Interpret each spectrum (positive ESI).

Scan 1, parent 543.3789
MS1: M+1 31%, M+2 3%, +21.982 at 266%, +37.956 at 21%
95.122:36 103.907:38 132.046:45[C5H10NOS+] 143.990:42 149.073:527[C5H13N2OS+] 181.017:35 230.795:39 261.125:90 294.278:116[C19H36NO+] 319.261:51[C21H35O2+] 336.264:44 336.287:999[C21H38NO2+] 393.051:36 413.317:872 423.301:54[C24H43N2O2S+] 525.368:746[C29H53N2O4S+ (loss of H2O)] 525.690:39
Annotation: Ion C29H55N2O5S+, likely [M+H]+ of C29H54N2O5S; structure open. RT = 403 s CE 27.
Ranked candidates for C29H54N2O5S [M+H]+: CCCCCCCCC=CCCCCCCCC(=O)SCCNC(=O)CCNC(=O)C(O)C(C)(C)CO (in silico) (17%) | something else (83%)

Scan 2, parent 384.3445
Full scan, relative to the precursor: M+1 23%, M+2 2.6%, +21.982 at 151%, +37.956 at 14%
81.069:192[C6H9+] 83.085:203[C6H11+] 85.101:55[C6H13+] 95.085:224[C7H11+] 97.064:62[C6H9O+] 97.101:319[C7H13+] 100.075:83[C5H10NO+] 109.101:184[C8H13+] 111.079:78[C7H11O+] 111.116:186[C8H15+] 114.091:145[C6H12NO+] 121.101:104[C9H13+] 123.116:93[C9H15+] 125.095:84[C8H13O+] 125.132:98[C9H17+] 128.106:135[C7H14NO+] 135.116:250[C10H15+] 137.131:57[C10H17+] 139.111:58[C9H15O+] 142.121:84[C8H16NO+] 149.131:163[C11H17+] 153.126:74[C10H17O+] 163.147:125[C12H19+] 177.162:82[C13H21+] 191.178:55[C14H23+] 303.303:514[C22H39+ (loss of CH7NO3)] 321.313:480[C22H41O+ (loss of CH5NO2)] 338.339:999[C22H44NO+ (loss of CH2O2)]
Annotation: Ion C23H46NO3+, likely [M+H]+ of C23H45NO3; structure open. RT = 404 s CE 27.
Ranked candidates for C23H45NO3 [M+H]+: 23-amino-23-oxotricosanoic acid, NC(=O)CCCCCCCCCCCCCCCCCCCCCC(=O)O (13%) | something else (87%)

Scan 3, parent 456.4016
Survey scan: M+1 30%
85.028:592[C4H5O2+] 144.101:17 295.297:19 397.328:138[C24H45O4+ (loss of C3H9N)] 456.401:999[C27H54NO4+ precursor]
Annotation: The ion is C27H54NO4+. RT = 405 s CE 27.

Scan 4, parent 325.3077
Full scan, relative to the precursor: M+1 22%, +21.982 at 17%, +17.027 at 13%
81.069:558[C6H9+] 83.085:376[C6H11+] 85.064:111[C5H9O+] 85.101:106[C6H13+] 93.069:163[C7H9+] 95.085:999[C7H11+] 97.101:431[C7H13+] 107.085:178[C8H11+] 107.858:79 109.101:932[C8H13+] 111.116:124[C8H15+] 121.100:162[C9H13+] 123.116:242[C9H15+] 135.116:217[C10H15+] 137.131:138[C10H17+] 149.131:157[C11H17+] 170.966:85 187.888:87 196.191:93 293.209:527 307.297:186[C21H39O+ (loss of H2O)] 325.307:609[C21H41O2+ precursor]
Annotation: The ion is C21H41O2+. RT = 405 s CE 27.

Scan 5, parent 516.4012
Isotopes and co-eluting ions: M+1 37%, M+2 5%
81.069:753[C6H9+] 93.069:436[C7H9+] 95.049:297[C6H7O+] 95.085:686[C7H11+] 105.069:425[C8H9+] 107.085:542[C8H11+] 109.101:526[C8H13+] 119.085:654[C9H11+] 121.101:999[C9H13+] 123.116:411[C9H15+] 133.100:520[C10H13+] 135.116:559[C10H15+] 145.100:444[C11H13+] 147.116:778[C11H15+] 149.131:614[C11H17+] 159.116:870[C12H15+] 161.131:626[C12H17+] 163.148:349[C12H19+] 173.131:494[C13H17+] 175.147:453[C13H19+] 187.146:483[C14H19+] 189.163:506[C14H21+] 199.147:301[C15H19+] 201.162:437[C15H21+] 213.163:296[C16H21+] 215.179:368[C16H23+] 229.193:259[C17H25+] 421.345:358[C30H45O+ (loss of C2H9NO3)]
Annotation: Ion C32H54NO4+, likely [M+NH4]+ of C32H50O4; structure open. RT = 405 s CE 27.

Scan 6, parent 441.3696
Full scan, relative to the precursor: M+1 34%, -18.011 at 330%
81.069:575[C6H9+] 89.059:234 93.069:476[C7H9+] 95.049:297[C6H7O+] 95.085:822[C7H11+] 97.101:337[C7H13+] 105.069:356[C8H9+] 107.085:964[C8H11+] 109.100:818[C8H13+] 119.085:490[C9H11+] 121.100:999[C9H13+] 123.116:805[C9H15+] 133.100:329[C10H13+] 135.116:944[C10H15+] 137.131:319[C10H17+] 145.100:245[C11H13+] 147.116:437[C11H15+] 149.131:571[C11H17+] 159.116:508[C12H15+] 161.131:477[C12H17+] 163.147:507[C12H19+] 173.131:296[C13H17+] 175.148:359[C13H19+] 187.147:280[C14H19+] 189.163:315[C14H21+] 201.163:308[C15H21+] 203.178:279[C15H23+] 441.370:405[C30H49O2+ precursor]
Annotation: The ion is C30H49O2+. Likely class: Prenol lipids. RT = 405 s CE 27.
Ranked candidates for C30H48O2 [M+H]+: allobetulone, CC1(C)CCC23CCC4(C)C(CCC5C6(C)CCC(=O)C(C)(C)C6CCC54C)C2C1OC3 (8%) | Betulinaldehyde, C=C(C)C1CCC2(C=O)CCC3(C)C(CCC4C5(C)CCC(O)C(C)(C)C5CCC43C)C12 (4%) | CC1(C)CCC23CCC4(C)C(CCC5C6(C)C(=O)CCC(C)(C)C6CCC54C)C2C1OC3 (4%) | C=C(C=O)C1CCC2(C)CCC3(C)C(CCC4C5(C)CCC(O)C(C)(C)C5CCC43C)C12 (3%) | something else (81%)

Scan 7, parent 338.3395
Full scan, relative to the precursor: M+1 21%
81.069:465[C6H9+] 83.085:672[C6H11+] 85.101:171[C6H13+] 93.069:160[C7H9+] 95.085:656[C7H11+] 97.064:195[C6H9O+] 97.101:999[C7H13+] 100.075:261[C5H10NO+] 107.085:230[C8H11+] 109.100:394[C8H13+] 111.080:236[C7H11O+] 111.116:483[C8H15+] 114.091:282[C6H12NO+] 121.100:444[C9H13+] 123.116:264[C9H15+] 125.095:216[C8H13O+] 125.132:161[C9H17+] 128.106:242[C7H14NO+] 135.116:538[C10H15+] 139.111:164[C9H15O+] 142.122:150[C8H16NO+] 149.132:404[C11H17+] 163.147:222[C12H19+] 177.163:110[C13H21+] 247.240:106 303.303:405[C22H39+ (loss of H2O + NH3)] 321.313:405[C22H41O+ (loss of NH3)] 338.340:555[C22H44NO+ precursor]
Annotation: The ion is C22H44NO+. Possibly formed in the source. RT = 406 s CE 27.

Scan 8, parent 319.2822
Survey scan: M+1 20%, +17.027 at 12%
83.085:202[C6H11+] 85.101:628[C6H13+] 87.080:70[C5H11O+] 97.101:113[C7H13+] 103.075:999[C5H11O2+] 245.798:70 302.082:76
Annotation: Ion C18H39O4+, likely [M+H]+ of C18H38O4; structure open. RT = 406 s CE 27.
Ranked candidates for C18H38O4 [M+H]+: 1-[2-[2-(2-methoxyethoxy)ethoxy]ethoxy]undecane, CCCCCCCCCCCOCCOCCOCCOC (11%) | something else (89%)

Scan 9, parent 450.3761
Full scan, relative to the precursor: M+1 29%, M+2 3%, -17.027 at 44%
75.044:75[C3H7O2+] 81.069:37 83.085:43[C6H11+] 85.101:39 95.085:89[C7H11+] 97.101:72[C7H13+] 109.101:57[C8H13+] 111.116:51[C8H15+] 123.116:42[C9H15+] 131.069:136[C6H11O3+] 137.131:43[C10H17+] 149.080:22 249.256:33 267.266:156 283.261:46 285.276:28 341.303:999[C21H41O3+] 415.339:362[C24H47O5+ (loss of H2O + NH3)]
Annotation: Ion C24H52NO6+, likely [M+NH4]+ of C24H48O6; structure open. Likely class: Glycerolipids. RT = 407 s CE 27.
Ranked candidates for C24H48O6 [M+NH4]+: 3-(2,3-Dihydroxypropoxy)-2-hydroxypropyl stearate, CCCCCCCCCCCCCCCCCC(=O)OCC(O)COCC(O)CO (49%) | CCCCCCCCCCCCCCCCCC(=O)OC(CO)COCC(O)CO (9%) | CC(C)CCCCCCCCCCCCCCC(=O)OCC(O)COCC(O)CO (7%) | [2-(2,3-dihydroxypropoxy)-3-hydroxypropyl] octadecanoate, CCCCCCCCCCCCCCCCCC(=O)OCC(CO)OCC(O)CO (4%) | something else (31%)

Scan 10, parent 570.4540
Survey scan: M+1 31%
87.043:52[C4H7O2+] 89.059:758[C4H9O2+] 115.956:44 133.085:999[C6H13O3+] 148.829:97 148.841:135 148.850:77 164.920:375 167.966:48 177.111:338[C8H17O4+] 181.920:48 221.137:53[C10H21O5+] 327.200:57[C14H31O8+] 352.223:47 371.226:277[C16H35O9+]
Annotation: Ion C29H64NO9+, likely [M+NH4]+ of C29H60O9; structure open. Likely class: Organooxygen compounds. RT = 409 s CE 27.
Ranked candidates for C29H60O9 [M+NH4]+: CCCCCCCCCCCC(C)OCCOCCOCCOCCOCCOCCOCCOCCO (26%) | CCCCCCCCCCCCCOCCOCCOCCOCCOCCOCCOCCOCCO (14%) | CCCCCCCCCCC(CC)OCCOCCOCCOCCOCCOCCOCCOCCO (in silico) (4%) | CCCCCCC(CCCCCC)OCCOCCOCCOCCOCCOCCOCCOCCO (in silico) (3%) | something else (53%)

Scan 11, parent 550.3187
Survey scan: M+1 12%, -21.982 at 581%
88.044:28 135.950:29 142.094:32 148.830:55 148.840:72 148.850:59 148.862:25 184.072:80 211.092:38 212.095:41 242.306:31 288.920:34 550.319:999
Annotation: No confident match or formula. RT = 411 s CE 27.

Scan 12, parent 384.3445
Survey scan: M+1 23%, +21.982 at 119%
81.069:150[C6H9+] 83.085:209[C6H11+] 95.085:204[C7H11+] 97.064:86[C6H9O+] 97.101:323[C7H13+] 100.075:101[C5H10NO+] 107.085:74[C8H11+] 109.101:185[C8H13+] 111.080:87[C7H11O+] 111.116:192[C8H15+] 114.091:141[C6H12NO+] 121.100:156[C9H13+] 123.116:111[C9H15+] 125.095:79[C8H13O+] 125.132:76[C9H17+] 128.106:105[C7H14NO+] 135.116:232[C10H15+] 137.131:58[C10H17+] 139.111:72[C9H15O+] 149.131:211[C11H17+] 163.147:93[C12H19+] 177.162:72[C13H21+] 191.178:64[C14H23+] 198.183:62[C12H24NO+] 240.230:56[C15H30NO+] 303.302:449[C22H39+ (loss of CH7NO3)] 321.313:532[C22H41O+ (loss of CH5NO2)] 338.339:999[C22H44NO+ (loss of CH2O2)]
Annotation: Ion C23H46NO3+, likely [M+H]+ of C23H45NO3; structure open. RT = 412 s CE 27.
Ranked candidates for C23H45NO3 [M+H]+: 23-amino-23-oxotricosanoic acid, NC(=O)CCCCCCCCCCCCCCCCCCCCCC(=O)O (13%) | something else (87%)

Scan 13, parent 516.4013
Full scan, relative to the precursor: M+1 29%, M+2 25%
81.069:577[C6H9+] 93.069:444[C7H9+] 95.049:357[C6H7O+] 95.085:829[C7H11+] 105.069:339[C8H9+] 107.085:666[C8H11+] 109.101:815[C8H13+] 119.085:732[C9H11+] 121.100:801[C9H13+] 123.116:460[C9H15+] 131.085:250[C10H11+] 133.100:505[C10H13+] 135.116:572[C10H15+] 145.100:549[C11H13+] 147.116:999[C11H15+] 149.131:617[C11H17+] 159.116:898[C12H15+] 161.131:532[C12H17+] 163.147:342[C12H19+] 173.131:611[C13H17+] 175.147:431[C13H19+] 187.147:375[C14H19+] 189.162:573[C14H21+] 201.162:450[C15H21+] 203.178:246[C15H23+] 213.163:295[C16H21+] 215.178:397[C16H23+] 339.288:330[C21H39O3+]
Annotation: The ion is C32H54NO4+. RT = 412 s CE 27.

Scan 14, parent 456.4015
85.028:580[C4H5O2+] 144.101:24 227.199:574[C14H27O2+] 256.262:720[C16H34NO+] 274.272:27 295.297:20 397.329:131[C24H45O4+ (loss of C3H9N)] 456.402:999[C27H54NO4+ precursor]
Annotation: The ion is C27H54NO4+. Likely class: Fatty Acyls. RT = 413 s CE 27.

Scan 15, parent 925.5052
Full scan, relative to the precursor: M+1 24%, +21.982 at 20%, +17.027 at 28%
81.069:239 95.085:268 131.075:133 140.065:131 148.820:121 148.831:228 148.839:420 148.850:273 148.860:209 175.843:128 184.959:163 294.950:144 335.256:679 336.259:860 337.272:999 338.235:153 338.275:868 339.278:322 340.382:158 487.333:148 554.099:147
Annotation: No annotation. RT = 416 s CE 27.

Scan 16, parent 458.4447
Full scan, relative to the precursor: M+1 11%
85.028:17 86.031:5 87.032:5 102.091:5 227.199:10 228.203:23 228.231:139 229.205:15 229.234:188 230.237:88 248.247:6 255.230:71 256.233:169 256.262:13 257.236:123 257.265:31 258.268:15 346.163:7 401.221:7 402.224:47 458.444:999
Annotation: Unknown. RT = 420 s CE 27.

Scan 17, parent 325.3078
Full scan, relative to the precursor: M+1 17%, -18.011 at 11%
81.069:394[C6H9+] 83.085:285[C6H11+] 85.064:115[C5H9O+] 85.101:199[C6H13+] 93.069:144[C7H9+] 95.049:112[C6H7O+] 95.085:999[C7H11+] 97.101:351[C7H13+] 101.011:118 109.101:854[C8H13+] 111.116:134[C8H15+] 123.116:337[C9H15+] 133.058:120 133.100:135[C10H13+] 148.824:144 148.834:193 148.844:247 148.856:184 182.837:127 189.049:119 195.054:122 197.189:140[C13H25O+] 244.771:123 293.209:669 298.309:340 312.008:154
Annotation: The ion is C21H41O2+. RT = 420 s CE 27.

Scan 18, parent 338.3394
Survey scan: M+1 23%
81.069:464[C6H9+] 83.085:771[C6H11+] 85.101:189[C6H13+] 93.069:164[C7H9+] 95.085:637[C7H11+] 97.064:185[C6H9O+] 97.101:999[C7H13+] 100.075:291[C5H10NO+] 107.085:242[C8H11+] 109.101:539[C8H13+] 111.080:280[C7H11O+] 111.116:498[C8H15+] 114.091:322[C6H12NO+] 121.100:455[C9H13+] 123.116:259[C9H15+] 125.095:234[C8H13O+] 125.132:135[C9H17+] 128.106:223[C7H14NO+] 135.116:630[C10H15+] 137.132:129[C10H17+] 139.111:180[C9H15O+] 142.122:150[C8H16NO+] 149.132:501[C11H17+] 163.147:276[C12H19+] 177.163:152[C13H21+] 303.302:537[C22H39+ (loss of H2O + NH3)] 321.313:410[C22H41O+ (loss of NH3)] 338.339:628[C22H44NO+ precursor]
Annotation: The ion is C22H44NO+. Possibly formed in the source. RT = 420 s CE 27.

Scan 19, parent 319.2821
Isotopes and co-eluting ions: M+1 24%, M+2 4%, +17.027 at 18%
83.085:265[C6H11+] 85.101:708[C6H13+] 89.059:88 97.101:137[C7H13+] 98.098:75 103.075:999[C5H11O2+] 104.861:78 139.147:89[C10H19+] 147.079:87 230.823:79
Annotation: Ion C18H39O4+, likely [M+H]+ of C18H38O4; structure open. RT = 422 s CE 27.
Ranked candidates for C18H38O4 [M+H]+: 1-[2-[2-(2-methoxyethoxy)ethoxy]ethoxy]undecane, CCCCCCCCCCCOCCOCCOCCOC (11%) | something else (89%)

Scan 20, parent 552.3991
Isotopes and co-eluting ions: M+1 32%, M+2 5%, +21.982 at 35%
86.096:26 104.106:400[C5H14NO+] 142.938:58 184.072:999[C5H15NO4P+] 534.388:107[C28H57NO6P+ (loss of H2O)] 552.398:180[C28H59NO7P+ precursor]
Annotation: Lipid: LPC 20:0 (C28H58NO7P, [M+H]+). RT = 423 s CE 27.

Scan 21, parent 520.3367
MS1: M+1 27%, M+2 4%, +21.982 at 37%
86.096:22 104.106:78[C5H14NO+] 184.072:999[C5H15NO4P+] 502.326:21
Annotation: [M+H]+ of LPC 18:2, C26H50NO7P (rule-based lipid annotation). RT = 423 s CE 27.

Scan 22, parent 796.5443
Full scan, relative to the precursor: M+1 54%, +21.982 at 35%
86.096:26 184.072:999[C5H15NO4P+] 655.484:43 778.535:21
Annotation: Ion C44H79NO9P+, likely [M+H]+ of C44H78NO9P; structure open. Likely class: Glycerophospholipids. RT = 423 s CE 27.

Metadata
Organism: Helicoverpa armigera
Mass spectrometer: Thermo Fusion Tribrid Orbitrap
Sample metadata: treatment: artificial diet with rCanPI-7 protease inhibitor; method: positive mode; time: late response (48 h); medium: artificial diet; material: whole larvae; sample source: Late
Title: Metabolic and Lipidomic Trade-offs in Helicoverpa armigera: Dynamics Under Plant Protease Inhibitor-Induced Stress
